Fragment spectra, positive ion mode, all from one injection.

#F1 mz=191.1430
strong (>30%): 133.101 [C10H13+ loss of C3H6O] 161.060 191.143 [precursor]
medium (5-30%): 105.070 [C8H9+ loss of C5H10O] 107.086 [C8H11+ loss of C5H8O] 119.086 [C9H11+ loss of C4H8O] 133.065 [C9H9O+ loss of C4H10] 135.080 [C9H11O+ loss of C4H8] 137.096 [C9H13O+ loss of C4H6] 173.132 [C13H17+ loss of H2O]
Call: Composition C13H19O+; not identified further. tR 156 s.

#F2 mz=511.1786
strong (>30%): 181.050 [C9H9O4+] 267.156
medium (5-30%): 182.053 268.160
weak (<5%): 85.029 137.060 151.075 163.075 [C10H11O2+] 199.060 259.096 [C15H15O4+]
Call: Composition C24H31O12+; not identified further. Class: Tannins. tR 156 s.

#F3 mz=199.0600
strong (>30%): 140.047 [C7H8O3+•]
medium (5-30%): 95.050 [C6H7O+] 123.044 [C7H7O2+ loss of C2H4O3] 139.112 141.050 155.070 [C8H11O3+ loss of CO2] 181.049 [C9H9O4+ loss of H2O]
weak (<5%): 137.096 156.074 199.060 [precursor]
Call: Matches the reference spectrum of Syringic acid. Formula C9H10O5, ion [M+H]+, structure COc1cc(C(=O)O)cc(OC)c1O. A positional isomer or stereoisomer could give the same spectrum. Compound class: Benzene and substituted derivatives. tR 157 s.

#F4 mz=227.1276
strong (>30%): 125.096 [C8H13O+] 227.128 [precursor]
medium (5-30%): 76.040 81.070 [C6H9+] 83.086 [C6H11+] 93.070 [C7H9+] 97.102 [C7H13+] 107.086 [C8H11+] 109.101 [C8H13+] 189.112 [C9H17O4+ loss of C3H2]
Call: Composition C12H19O4+; not identified further. tR 160 s.

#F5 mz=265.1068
strong (>30%): 145.065 [C10H9O+] 173.060 [C11H9O2+ loss of C3H8O3] 205.086 [C12H13O3+ loss of C2H4O2] 217.086 [C13H13O3+ loss of CH4O2]
medium (5-30%): 117.070 [C9H9+] 174.063 190.062 [C11H10O3+•] 203.070 [C12H11O3+ loss of C2H6O2] 206.089 209.117 [C12H17O3+ loss of C2O2]
Call: Composition C14H17O5+; not identified further. tR 162 s.

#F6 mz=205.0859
strong (>30%): 117.070 [C9H9+ loss of C3H4O3] 145.065 [C10H9O+ loss of C2H4O2] 173.060 [C11H9O2+ loss of CH4O] 205.086 [precursor]
medium (5-30%): 115.054 [C9H7+ loss of C3H6O3] 146.068 149.096 155.060 174.063 190.062 [C11H10O3+•]
Call: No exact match. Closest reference: Sinapyl alcohol, COc1cc(C=CCO)cc(OC)c1O ([M+H-H2O]+ 193.0859), shifted by +12.0000 (+C). That gives C12H13O3+. Treat the relationship as a lead only. May be an in-source fragment of F5. tR 162 s.

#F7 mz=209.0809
strong (>30%): 109.101 [C8H13+ loss of C3O4] 133.101 135.117 137.096 [C9H13O+ loss of C2O3] 145.028 [C9H5O2+ loss of C2H8O2] 149.060 [C9H9O2+ loss of C2H4O2] 167.070 [C9H11O3+ loss of C2H2O] 177.055 [C10H9O3+ loss of CH4O] 191.070 [C11H11O3+ loss of H2O] 209.081 [precursor]
Call: Composition C11H13O4+; not identified further. tR 164 s.

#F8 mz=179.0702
strong (>30%): 119.049 [C8H7O+ loss of C2H4O2] 147.044 [C9H7O2+ coumaroyl acylium] 161.060 [C10H9O2+ loss of H2O] 179.070 [precursor]
medium (5-30%): 91.055 [C7H7+ benzyl/tropylium] 105.070 [C8H9+ loss of C2H2O3] 123.044 [C7H7O2+ loss of C3H4O] 133.065 [C9H9O+ loss of CH2O2] 148.047 162.063
Call: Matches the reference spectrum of Coniferyl aldehyde. Formula C10H10O3, ion [M+H]+, structure COc1cc(C=CC=O)ccc1O. Compound class: Benzenoids > Phenols. tR 164 s.

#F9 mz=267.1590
strong (>30%): 209.117 [C12H17O3+ loss of C3H6O] 249.148 [C15H21O3+ loss of H2O] 267.158 [precursor]
medium (5-30%): 99.044 [C5H7O2+] 101.060 [C5H9O2+] 125.060 [C7H9O2+] 149.096 [C10H13O+] 167.107 [C10H15O2+] 191.106 [C12H15O2+ loss of C3H8O2] 210.120
Call: Composition C15H23O4+; not identified further. tR 165 s.

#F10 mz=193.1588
strong (>30%): 95.086 [C7H11+ loss of C6H10O] 107.086 [C8H11+ loss of C5H10O] 109.102 [C8H13+ loss of C5H8O] 119.086 [C9H11+ loss of C4H10O] 133.101 [C10H13+ loss of C3H8O] 135.117 [C10H15+ loss of C3H6O] 161.060 175.148 [C13H19+ loss of H2O] 193.159 [precursor]
medium (5-30%): 137.096 [C9H13O+ loss of C4H8]
Call: Composition C13H21O+; not identified further. tR 165 s.

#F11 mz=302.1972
strong (>30%): 209.117 [C12H17O3+ loss of C3H11NO2] 249.148 [C15H21O3+ loss of 2 H2O + NH3] 267.159 [C15H23O4+ loss of H2O + NH3]
medium (5-30%): 97.065 [C6H9O+] 99.045 [C5H7O2+] 137.060 [C8H9O2+] 155.107 [C9H15O2+] 167.107 [C10H15O2+] 210.121 268.163
Call: Ion C15H28NO5+, likely [M+NH4]+ of C15H24O5; structure open. tR 166 s.

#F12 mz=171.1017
strong (>30%): 83.086 [C6H11+ loss of C3H4O3] 97.102 [C7H13+ loss of C2H2O3] 125.096 [C8H13O+ loss of CH2O2]
medium (5-30%): 79.055 [C6H7+ loss of C3H8O3] 81.071 [C6H9+ loss of C3H6O3] 83.050 [C5H7O+ loss of C4H8O2] 93.070 [C7H9+ loss of C2H6O3] 98.105 107.086 [C8H11+ loss of CH2O2 + H2O]
weak (<5%): 84.089
Call: Composition C9H15O3+; not identified further. tR 168 s.

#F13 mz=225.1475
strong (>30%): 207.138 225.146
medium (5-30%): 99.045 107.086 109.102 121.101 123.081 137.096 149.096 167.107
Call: Unknown. tR 169 s.

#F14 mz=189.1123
strong (>30%): 83.086 [C6H11+] 97.102 [C7H13+ loss of C2H4O4] 125.096 [C8H13O+ loss of CH2O2 + H2O] 189.112 [precursor]
medium (5-30%): 81.070 [C6H9+] 98.105 107.086 [C8H11+ loss of CH6O4] 126.100 133.101 135.080 [C9H11O+ loss of 3 H2O]
Call: Ion C9H17O4+, likely [M+H]+ of C9H16O4; structure open. Class: Fatty Acyls. tR 170 s.
Chance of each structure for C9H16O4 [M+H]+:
  Azelaic acid, O=C(O)CCCCCCCC(=O)O: 0.50
  3-ethylheptanedioic acid, CCC(CCCC(=O)O)CC(=O)O: 0.03
  3,4-dimethylheptanedioic acid, CC(CCC(=O)O)C(C)CC(=O)O: 0.03
  not listed: 0.44

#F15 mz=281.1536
strong (>30%): 107.049 [C7H7O+] 133.065 [C9H9O+] 147.080 [C10H11O+] 187.112 [C13H15O+ loss of C6H6O]
medium (5-30%): 99.044 [C5H7O2+] 108.053 121.065 [C8H9O+] 161.096 [C11H13O+] 259.047 281.154 [precursor]
Call: Composition C19H21O2+; not identified further. tR 170 s.

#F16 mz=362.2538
strong (>30%): 76.040 [C2H6NO2+] 81.070 [C6H9+] 95.086 [C7H11+] 109.101 [C8H13+] 233.190 [C16H25O+] 251.200 [C16H27O2+] 308.222 [C18H30NO3+ loss of 3 H2O] 326.232 [C18H32NO4+ loss of 2 H2O]
medium (5-30%): 121.101 [C9H13+] 215.179 [C16H23+]
Call: Ion C18H36NO6+, likely [M+H]+ of C18H35NO6; structure open. Class: Carboxylic acids and derivatives. tR 173 s.
Chance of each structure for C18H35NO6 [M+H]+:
  O=C(O)CNC(=O)CCCCCCCC(O)C(O)CCCCCCO (in silico): 0.16
  not listed: 0.84

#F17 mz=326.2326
strong (>30%): 133.065 [C9H9O+] 137.060 [C8H9O2+] 163.075 [C10H11O2+]
medium (5-30%): 76.040 81.070 [C6H9+] 95.086 [C7H11+] 109.101 [C8H13+] 151.075 [C9H11O2+] 251.200 [C16H27O2+ loss of C2H5NO2] 295.133
Call: Composition C18H32NO4+; not identified further. Class: Phenols. Possibly an in-source product of F16. tR 173 s.

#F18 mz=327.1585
strong (>30%): 133.065 [C9H9O+] 137.060 [C8H9O2+] 163.075 [C10H11O2+]
medium (5-30%): 131.049 [C9H7O+] 138.063 151.075 [C9H11O2+] 164.079 211.075 [C14H11O2+] 295.133 [C19H19O3+ loss of CH4O] 327.158 [precursor]
Call: Composition C20H23O4+; not identified further. tR 176 s.
Chance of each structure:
  Secoisolariciresinol, COc1cc(CC(CO)C(CO)Cc2ccc(O)c(OC)c2)ccc1O as [M+H-2H2O]+: 0.30
  COc1ccc2c(c1)CC(C1COc3ccc(OC)cc3C1)CO2 as [M+H]+: 0.03
  not listed: 0.67

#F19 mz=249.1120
strong (>30%): 249.112 [precursor]
medium (5-30%): 105.034 [C7H5O+] 129.070 [C10H9+] 131.086 [C10H11+] 159.080 [C11H11O+ loss of C3H6O3] 161.096 [C11H13O+ loss of C3H4O3] 187.075 [C12H11O2+ loss of C2H6O2] 189.091 [C12H13O2+ loss of C2H4O2] 204.078 [C12H12O3+•] 231.101 [C14H15O3+ loss of H2O]
Call: Composition C14H17O4+; not identified further. tR 176 s.

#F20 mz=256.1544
strong (>30%): 81.070 [C6H9+] 95.086 [C7H11+] 102.092 105.034 [C7H5O+] 121.101 [C9H13+] 123.117 [C9H15+] 181.122 [C11H17O2+ loss of C2H5NO2] 193.141 221.117 [C13H17O3+ loss of H2O + NH3] 241.143
Call: Composition C13H22NO4+; not identified further. tR 177 s.

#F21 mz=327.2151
strong (>30%): 81.071 [C6H9+] 83.050 [C5H7O+] 93.070 [C7H9+] 95.050 [C6H7O+] 99.045 [C5H7O2+] 107.086 [C8H11+] 109.065 [C7H9O+] 125.096 [C8H13O+] 137.060 [C8H9O2+] 163.075
Call: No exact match. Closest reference: Sterebin A, CC(=O)C=CC1C(C)(O)C(O)C(O)C2C(C)(C)CCCC21C ([M+H]+ 311.2217), shifted by +15.9949 (+O). Ion C18H31O5+, neutral C18H30O5. The scaffold is a hypothesis. tR 180 s.

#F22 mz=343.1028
strong (>30%): 181.049 [C9H9O4+]
medium (5-30%): 81.034 [C5H5O+] 85.029 [C4H5O2+] 95.086 [C7H11+] 99.044 [C5H7O2+] 111.081 [C7H11O+] 137.060 [C8H9O2+] 140.047 155.070 [C8H11O3+] 182.053
Call: Ion C15H19O9+, likely [M+H]+ of C15H18O9; structure open. tR 180 s.

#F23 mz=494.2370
strong (>30%): 279.138 297.149 [C19H21O3+]
medium (5-30%): 89.060 [C4H9O2+] 99.081 [C6H11O+] 107.051 133.086 [C6H13O3+] 223.075 [C15H11O2+] 237.091 [C16H13O2+] 280.141 298.152
Call: Ion C25H36NO9+, likely [M+NH4]+ of C25H32O9; structure open. tR 181 s.

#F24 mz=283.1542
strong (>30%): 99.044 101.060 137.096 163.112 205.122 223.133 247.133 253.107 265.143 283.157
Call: No annotation. tR 183 s.

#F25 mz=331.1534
strong (>30%): 137.060 [C8H9O2+] 151.075 [C9H11O2+] 167.070 [C9H11O3+] 189.091 [C12H13O2+] 227.107 [C15H15O2+] 255.101 [C16H15O3+ loss of C3H8O2] 287.128 [C17H19O4+ loss of C2H4O] 331.157 [precursor]
medium (5-30%): 163.075 [C10H11O2+] 285.112 [C17H17O4+ loss of C2H6O]
Call: Ion C19H23O5+, likely [M+H]+ of C19H22O5; structure open. tR 184 s.

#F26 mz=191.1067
strong (>30%): 105.070 [C8H9+ loss of C4H6O2] 109.065 [C7H9O+ loss of C5H6O] 119.086 [C9H11+ loss of C3H4O2] 133.101 [C10H13+ loss of C2H2O2] 145.101 [C11H13+ loss of CH2O2] 161.060 [C10H9O2+ loss of C2H6] 191.106 [precursor]
medium (5-30%): 131.085 [C10H11+ loss of C2H4O2] 133.065 [C9H9O+ loss of C3H6O] 163.112 [C11H15O+ loss of CO]
Call: Composition C12H15O2+; not identified further. tR 184 s.

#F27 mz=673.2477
strong (>30%): 181.050 [C9H9O4+]
medium (5-30%): 137.060 [C8H9O2+] 151.039 [C8H7O3+] 182.053 199.060 [C9H11O5+]
weak (<5%): 81.034 155.070 313.091 325.091 343.102
Call: Composition C34H41O14+; not identified further. tR 188 s.

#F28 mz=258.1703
strong (>30%): 86.061 [C4H8NO+] 95.086 [C7H11+] 104.071 [C4H10NO2+] 155.107 [C9H15O2+]
medium (5-30%): 109.101 [C8H13+] 119.086 [C9H11+] 137.096 [C9H13O+] 156.110 240.159 [C13H22NO3+ loss of H2O] 258.170 [precursor]
Call: Ion C13H24NO4+, likely [M+H]+ of C13H23NO4; structure open. tR 189 s.

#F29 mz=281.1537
strong (>30%): 107.049 [C7H7O+] 133.065 [C9H9O+]
medium (5-30%): 99.044 [C5H7O2+] 108.053 121.065 [C8H9O+] 147.080 [C10H11O+] 161.096 [C11H13O+] 181.049 187.112 [C13H15O+ loss of C6H6O] 281.154 [precursor]
Call: Composition C19H21O2+; not identified further. tR 191 s.

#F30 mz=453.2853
strong (>30%): 453.283 [precursor]
medium (5-30%): 89.060 133.086 435.274 [C25H39O6+ loss of H2O]
weak (<5%): 80.055 87.044 [C4H7O2+] 102.068 103.039 [C4H7O3+] 177.112 436.277
Call: Level 4: C25H41O7+. tR 192 s.

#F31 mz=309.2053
strong (>30%): 93.070 [C7H9+] 99.044 [C5H7O2+] 107.086 [C8H11+] 109.065 [C7H9O+] 123.081 [C8H11O+] 125.096 [C8H13O+] 127.112 [C8H15O+] 135.080 [C9H11O+] 149.060 [C9H9O2+] 291.200
Call: Composition C18H29O4+; not identified further. tR 192 s.

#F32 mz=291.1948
strong (>30%): 99.044 [C5H7O2+] 107.086 [C8H11+] 119.086 [C9H11+] 133.101 [C10H13+] 135.080 [C9H11O+] 137.096 [C9H13O+] 145.101 [C11H13+] 147.117 [C11H15+] 215.143 [C15H19O+ loss of C3H8O2] 273.184 [C18H25O2+ loss of H2O]
Call: Composition C18H27O3+; not identified further. tR 192 s.

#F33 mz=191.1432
strong (>30%): 133.101 [C10H13+ loss of C3H6O]
medium (5-30%): 107.086 [C8H11+ loss of C5H8O] 109.101 [C8H13+ loss of C5H6O] 121.101 [C9H13+ loss of C4H6O] 134.104 135.117 [C10H15+ loss of C3H4O] 137.096 [C9H13O+ loss of C4H6] 149.132 [C11H17+ loss of C2H2O] 173.132 [C13H17+ loss of H2O] 191.143 [precursor]
Call: Composition C13H19O+; not identified further. tR 194 s.
Chance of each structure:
  CC1=CC(=O)CC(C)(C)C1C=CC(C)O as [M+H-H2O]+: 0.04
  4-(2,6,6-Trimethylcyclohexa-1,3-dienyl)but-3-en-2-one, CC(=O)C=CC1=C(C)C=CCC1(C)C as [M+H]+: 0.04
  CC(=O)C=CC1C(C)=CCC(O)C1(C)C as [M+H-H2O]+: 0.04
  Megastigmatrienone, C=CC=CC1C(C)=CC(=O)CC1(C)C as [M+H]+: 0.03
  not listed: 0.85

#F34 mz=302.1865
strong (>30%): 258.196 [C16H24N3+ loss of CO2]
medium (5-30%): 94.066 [C6H8N+] 95.061 [C5H7N2+] 137.060 [C8H9O2+] 164.143 [C11H18N+] 176.118 [C10H14N3+] 176.143 [C12H18N+] 188.118 [C11H14N3+] 259.199 302.186 [precursor]
Call: Best formula C17H23N3O2 as [M+H]+; not identified further. tR 195 s.

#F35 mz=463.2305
strong (>30%): 107.049 [C7H7O+]
medium (5-30%): 131.049 [C9H7O+] 133.065 [C9H9O+] 147.080 [C10H11O+] 173.060 [C11H9O2+] 173.096 [C12H13O+] 187.112 [C13H15O+] 189.127 [C13H17O+] 307.170 349.172
Call: Level 3: C25H34O8 | [M+H]+ | 2-[1,7-bis(4-hydroxyphenyl)heptan-3-yloxy]-6-(hydroxymethyl)oxane-3,4,5-triol or isomer | OCC1OC(OC(CCCCc2ccc(O)cc2)CCc2ccc(O)cc2)C(O)C(O)C1O. Compound class: Phenylpropanoids and polyketides > Diarylheptanoids. tR 196 s.

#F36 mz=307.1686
strong (>30%): 107.049 [C7H7O+] 131.049 [C9H7O+] 173.096 [C12H13O+] 187.112 [C13H15O+]
medium (5-30%): 108.053 133.065 [C9H9O+] 147.080 [C10H11O+] 159.080 [C11H11O+] 213.127 [C15H17O+ loss of C6H6O] 307.169 [precursor]
Call: Composition C21H23O2+; not identified further. tR 196 s.

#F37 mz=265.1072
strong (>30%): 145.065 [C10H9O+] 173.060 [C11H9O2+ loss of C3H8O3] 205.086 [C12H13O3+ loss of C2H4O2] 217.086 [C13H13O3+ loss of CH4O2]
medium (5-30%): 117.070 [C9H9+] 174.063 190.062 [C11H10O3+•] 203.070 [C12H11O3+ loss of C2H6O2] 206.089 218.089
Call: Composition C14H17O5+; not identified further. tR 197 s.

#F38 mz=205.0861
strong (>30%): 117.070 [C9H9+ loss of C3H4O3] 145.065 [C10H9O+ loss of C2H4O2] 173.060 [C11H9O2+ loss of CH4O]
medium (5-30%): 147.044 [C9H7O2+ loss of C3H6O] 149.096 [C10H13O+ loss of C2O2] 155.060 164.047 [C9H8O3+•] 179.070 [C10H11O3+ loss of C2H2] 190.062 [C11H10O3+•] 205.086 [precursor]
Call: Composition C12H13O3+; not identified further. Co-elutes with F37, which gives this ion as a fragment: possibly formed in the source. tR 198 s.

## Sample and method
Source: Homo sapiens
Instrument: Q Exactive
Preparation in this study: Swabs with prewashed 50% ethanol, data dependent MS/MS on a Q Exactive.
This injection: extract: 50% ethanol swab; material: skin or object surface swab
Data set: MS Group 4 Person 4.1 through 4.4
Accession: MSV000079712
